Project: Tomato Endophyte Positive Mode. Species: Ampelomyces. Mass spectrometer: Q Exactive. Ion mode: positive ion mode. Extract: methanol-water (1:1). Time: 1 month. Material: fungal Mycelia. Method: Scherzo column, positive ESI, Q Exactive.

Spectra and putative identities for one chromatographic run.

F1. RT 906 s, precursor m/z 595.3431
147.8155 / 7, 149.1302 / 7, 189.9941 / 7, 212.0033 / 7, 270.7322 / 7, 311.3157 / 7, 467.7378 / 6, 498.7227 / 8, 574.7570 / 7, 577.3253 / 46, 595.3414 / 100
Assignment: No confident match or formula.

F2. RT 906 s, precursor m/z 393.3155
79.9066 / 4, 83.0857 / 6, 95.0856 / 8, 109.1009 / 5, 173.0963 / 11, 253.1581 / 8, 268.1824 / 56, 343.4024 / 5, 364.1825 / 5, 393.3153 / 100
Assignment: Ion formula probably C28H41O+.
Fragment ions: m/z 393.3153 precursor | m/z 268.1824 C19H24O+• | m/z 253.1581 C18H21O+ | m/z 173.0963 C12H13O+ | m/z 109.1009 C8H13+ | m/z 95.0856 C7H11+ | m/z 83.0857 C6H11+

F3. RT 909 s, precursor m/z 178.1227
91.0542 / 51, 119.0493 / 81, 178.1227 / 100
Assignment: The ion is C11H16NO+.
Fragment ions: m/z 178.1227 precursor | m/z 119.0493 C8H7O+ (loss of C3H9N) | m/z 91.0542 C7H7+ (loss of C4H9NO)

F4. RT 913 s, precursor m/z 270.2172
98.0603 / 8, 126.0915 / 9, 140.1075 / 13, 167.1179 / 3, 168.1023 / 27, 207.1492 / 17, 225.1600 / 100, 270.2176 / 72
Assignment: Likely formula C14H27N3O2 ([M+H]+, ion C14H28N3O2+).
Fragment ions: m/z 270.2176 precursor | m/z 225.1600 C12H21N2O2+ (loss of C2H7N) | m/z 207.1492 C12H19N2O+ (loss of C2H9NO) | m/z 168.1023 C9H14NO2+ | m/z 140.1075 C8H14NO+ | m/z 126.0915 C7H12NO+ | m/z 98.0603 C5H8NO+

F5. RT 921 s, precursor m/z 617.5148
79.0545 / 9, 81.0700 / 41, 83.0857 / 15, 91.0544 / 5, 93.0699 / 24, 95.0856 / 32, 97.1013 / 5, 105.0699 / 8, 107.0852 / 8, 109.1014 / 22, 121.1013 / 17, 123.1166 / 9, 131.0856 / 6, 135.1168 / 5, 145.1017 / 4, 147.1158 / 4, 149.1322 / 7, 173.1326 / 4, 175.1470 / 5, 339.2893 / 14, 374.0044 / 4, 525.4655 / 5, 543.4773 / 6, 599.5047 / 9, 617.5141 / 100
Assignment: Ion formula probably C39H69O5+.
Fragment ions: m/z 617.5141 precursor | m/z 599.5047 C39H67O4+ (loss of H2O) | m/z 543.4773 C36H63O3+ (loss of C3H6O2) | m/z 525.4655 C36H61O2+ (loss of C3H8O3) | m/z 339.2893 C21H39O3+ | m/z 173.1326 C13H17+ | m/z 149.1322 C11H17+ | m/z 145.1017 C11H13+ | m/z 135.1168 C10H15+ | m/z 131.0856 C10H11+ | m/z 123.1166 C9H15+ | m/z 121.1013 C9H13+ | m/z 109.1014 C8H13+ | m/z 107.0852 C8H11+ | m/z 105.0699 C8H9+ | m/z 97.1013 C7H13+ | m/z 95.0856 C7H11+ | m/z 93.0699 C7H9+ | m/z 91.0544 C7H7+ | m/z 83.0857 C6H11+ | m/z 81.0700 C6H9+ | m/z 79.0545 C6H7+

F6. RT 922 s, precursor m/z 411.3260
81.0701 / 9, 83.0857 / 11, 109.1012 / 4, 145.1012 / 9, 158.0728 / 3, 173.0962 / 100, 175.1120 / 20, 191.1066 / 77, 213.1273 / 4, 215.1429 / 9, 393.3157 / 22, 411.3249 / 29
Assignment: The ion is C28H43O2+. Class: Steroids and steroid derivatives.
Fragment ions: m/z 411.3249 precursor | m/z 393.3157 C28H41O+ (loss of H2O) | m/z 215.1429 C15H19O+ | m/z 191.1066 C12H15O2+ | m/z 175.1120 C12H15O+ | m/z 173.0962 C12H13O+ | m/z 145.1012 C11H13+ | m/z 83.0857 C6H11+ | m/z 81.0701 C6H9+

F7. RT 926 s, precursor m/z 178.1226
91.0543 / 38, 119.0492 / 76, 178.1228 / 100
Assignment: The ion is C11H16NO+.
Fragment ions: m/z 178.1228 precursor | m/z 119.0492 C8H7O+ (loss of C3H9N) | m/z 91.0543 C7H7+ (loss of C4H9NO)
Ranked candidates for C11H16NO [M]+: trimethyl(phenacyl)azanium, C[N+](C)(C)CC(=O)c1ccccc1 28% | (2-formylphenyl)methyl-trimethylazanium, C[N+](C)(C)Cc1ccccc1C=O 18% | [(E)-2-(4-hydroxyphenyl)ethenyl]-trimethylazanium, C[N+](C)(C)C=Cc1ccc(O)cc1 13% | trimethyl-(4-methylbenzoyl)azanium, Cc1ccc(C(=O)[N+](C)(C)C)cc1 5% | none of these 36%

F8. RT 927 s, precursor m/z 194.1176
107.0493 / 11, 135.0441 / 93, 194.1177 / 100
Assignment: The ion is C11H16NO2+.
Fragment ions: m/z 194.1177 precursor | m/z 135.0441 C8H7O2+ (loss of C3H9N) | m/z 107.0493 C7H7O+ (loss of C4H9NO)

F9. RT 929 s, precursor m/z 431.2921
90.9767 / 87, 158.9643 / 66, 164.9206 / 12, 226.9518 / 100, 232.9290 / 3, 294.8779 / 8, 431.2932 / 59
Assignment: No annotation.

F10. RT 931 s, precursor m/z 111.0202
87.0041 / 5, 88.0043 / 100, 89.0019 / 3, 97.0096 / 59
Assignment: Unknown.

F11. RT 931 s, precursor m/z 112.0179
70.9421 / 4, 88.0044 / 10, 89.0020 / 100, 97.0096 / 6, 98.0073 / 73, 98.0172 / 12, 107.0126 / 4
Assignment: Unassigned.

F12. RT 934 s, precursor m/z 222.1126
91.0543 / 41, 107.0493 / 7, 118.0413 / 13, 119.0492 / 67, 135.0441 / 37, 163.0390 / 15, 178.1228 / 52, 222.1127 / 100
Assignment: The ion is C12H16NO3+.
Fragment ions: m/z 222.1127 precursor | m/z 178.1228 C11H16NO+ (loss of CO2) | m/z 163.0390 C9H7O3+ (loss of C3H9N) | m/z 135.0441 C8H7O2+ (loss of C4H9NO) | m/z 119.0492 C8H7O+ | m/z 118.0413 C8H6O+• | m/z 107.0493 C7H7O+ | m/z 91.0543 C7H7+

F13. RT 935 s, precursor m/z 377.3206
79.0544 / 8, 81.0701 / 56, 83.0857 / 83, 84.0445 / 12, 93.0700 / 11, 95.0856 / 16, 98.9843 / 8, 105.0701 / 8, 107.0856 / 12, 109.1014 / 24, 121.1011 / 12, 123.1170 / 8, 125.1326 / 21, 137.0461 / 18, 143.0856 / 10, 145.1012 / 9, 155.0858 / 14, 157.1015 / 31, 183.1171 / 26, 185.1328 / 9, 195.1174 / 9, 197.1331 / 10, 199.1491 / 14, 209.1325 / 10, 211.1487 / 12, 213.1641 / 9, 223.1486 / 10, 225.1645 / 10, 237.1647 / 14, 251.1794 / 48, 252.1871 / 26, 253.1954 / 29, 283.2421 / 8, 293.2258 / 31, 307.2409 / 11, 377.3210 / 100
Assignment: The ion is C28H41+. Class: Steroids and steroid derivatives.
Fragment ions: m/z 377.3210 precursor | m/z 307.2409 C23H31+ (loss of C5H10) | m/z 293.2258 C22H29+ (loss of C6H12) | m/z 283.2421 C21H31+ (loss of C7H10) | m/z 253.1954 C19H25+ | m/z 252.1871 C19H24+• | m/z 251.1794 C19H23+ | m/z 237.1647 C18H21+ | m/z 225.1645 C17H21+ | m/z 223.1486 C17H19+ | m/z 213.1641 C16H21+ | m/z 211.1487 C16H19+ | m/z 209.1325 C16H17+ | m/z 199.1491 C15H19+ | m/z 197.1331 C15H17+ | m/z 195.1174 C15H15+ | m/z 185.1328 C14H17+ | m/z 183.1171 C14H15+ | m/z 157.1015 C12H13+ | m/z 155.0858 C12H11+ | m/z 145.1012 C11H13+ | m/z 143.0856 C11H11+ | m/z 125.1326 C9H17+ | m/z 123.1170 C9H15+ | m/z 121.1011 C9H13+ | m/z 109.1014 C8H13+ | m/z 107.0856 C8H11+ | m/z 105.0701 C8H9+ | m/z 95.0856 C7H11+ | m/z 93.0700 C7H9+ | m/z 83.0857 C6H11+ | m/z 81.0701 C6H9+ | m/z 79.0544 C6H7+
Ranked candidates: CC(C)C(C)C=CC(C)C1CCC2C3=CC=C4C=CCCC4(C)C3=CCC21C as [M+H]+ 10% | 1alpha-hydroxyvitamin D2, C=C1C(=CC=C2CCCC3(C)C2CCC3C(C)C=CC(C)C(C)C)CC(O)CC1O as [M+H-2H2O]+ 3% | none of these 87%

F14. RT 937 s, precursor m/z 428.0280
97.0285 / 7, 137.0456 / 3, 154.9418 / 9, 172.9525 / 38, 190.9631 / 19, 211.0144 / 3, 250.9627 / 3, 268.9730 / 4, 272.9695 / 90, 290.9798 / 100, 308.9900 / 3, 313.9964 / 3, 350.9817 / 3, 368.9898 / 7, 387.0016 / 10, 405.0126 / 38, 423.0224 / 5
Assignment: Unknown.

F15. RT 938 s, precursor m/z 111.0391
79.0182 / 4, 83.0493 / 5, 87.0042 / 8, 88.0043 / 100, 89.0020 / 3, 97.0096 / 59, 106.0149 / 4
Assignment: Unknown.

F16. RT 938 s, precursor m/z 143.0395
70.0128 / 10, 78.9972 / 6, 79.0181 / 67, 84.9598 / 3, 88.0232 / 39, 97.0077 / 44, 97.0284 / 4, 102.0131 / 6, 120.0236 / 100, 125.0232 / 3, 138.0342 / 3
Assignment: No confident match or formula.

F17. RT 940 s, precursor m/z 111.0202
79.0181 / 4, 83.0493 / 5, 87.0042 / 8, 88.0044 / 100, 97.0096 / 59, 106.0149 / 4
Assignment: Unknown.

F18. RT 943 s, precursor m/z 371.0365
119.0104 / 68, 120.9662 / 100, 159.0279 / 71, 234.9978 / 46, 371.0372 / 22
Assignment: Inosine-5'-monophosphate, C10H13N4O8P, [M+Na]+, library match (level 2). SMILES O=P(O)(O)OCC1OC(n2cnc3c(O)ncnc32)C(O)C1O. Belongs to Purine nucleotides.
Fragment ions: m/z 371.0372 precursor | m/z 119.0104 C5H4NaO2+
